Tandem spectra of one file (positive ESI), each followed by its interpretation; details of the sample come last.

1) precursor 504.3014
73.028 (100, C3H5O2+), 87.044 (7, C4H7O2+), 89.060 (76, C4H9O2+), 109.101 (6, C8H13+), 117.054 (4), 133.086 (53, C6H13O3+), 135.117 (8, C10H15+), 175.148 (6, C13H19+), 177.112 (17, C8H17O4+), 193.159 (8, C13H21O+), 205.107 (9, C9H17O5+), 211.169 (12, C13H23O2+), 459.279 (11, C20H43O11+ (CH3NO lost)), 487.275 (6, C21H43O12+ (NH3 lost))
Interpretation: Ion C21H46NO12+, likely [M+NH4]+ of C21H42O12; structure open. Likely class: Carboxylic acids and derivatives. Retention time: 200 s.

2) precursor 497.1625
89.060 (3, C4H9O2+), 107.049 (12, C7H7O+), 133.065 (2, C9H9O+), 133.086 (2, C6H13O3+), 137.060 (2, C8H9O2+), 151.039 (2, C8H7O3+), 169.047 (2, C6H10NaO4+), 181.049 (4, C9H9O4+), 187.112 (2, C13H15O+), 213.073 (4, C8H14NaO5+), 357.115 (6, C14H22NaO9+), 367.099 (2, C15H20NaO9+), 437.141 (5, C19H26NaO10+ (C2H4O2 lost)), 497.163 (100, precursor)
Interpretation: Ion C21H30NaO12+, likely [M+Na]+ of C21H30O12; structure open. Retention time: 211 s.

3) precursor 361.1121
99.044 (4, C5H7O2+), 137.060 (5, C8H9O2+), 140.046 (4), 151.075 (4), 155.070 (6, C8H11O3+), 161.059 (5, C10H9O2+), 163.075 (24, C10H11O2+), 167.070 (24, C9H11O3+), 181.049 (100, C9H9O4+), 182.053 (6), 189.091 (16, C12H13O2+), 193.086 (15, C11H13O3+), 199.060 (6, C9H11O5+), 207.101 (5, C12H15O3+)
Interpretation: Ion C15H21O10+, likely [M+H]+ of C15H20O10; structure open. Retention time: 198 s.
Ranked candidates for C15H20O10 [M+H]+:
- COc1cc(C(=O)OCC2OC(O)C(O)C(O)C2O)cc(OC)c1O 0.25
- Benzoic acid + 1O, 2MeO, O-Hex, COc1cc(C(=O)OC2OC(CO)C(O)C(O)C2O)cc(OC)c1O 0.04
- none of these 0.71

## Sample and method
Source given for the study: built environment
MS platform: Q Exactive
Study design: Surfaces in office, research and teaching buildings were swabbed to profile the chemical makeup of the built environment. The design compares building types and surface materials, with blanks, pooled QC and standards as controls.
Setting: office building
Method: C18 positive ESI Q Exactive Plus
Surface location: WomensRestroom_DoorHandle
Extract: 50% ethanol
Material: metal surface swab
Dataset: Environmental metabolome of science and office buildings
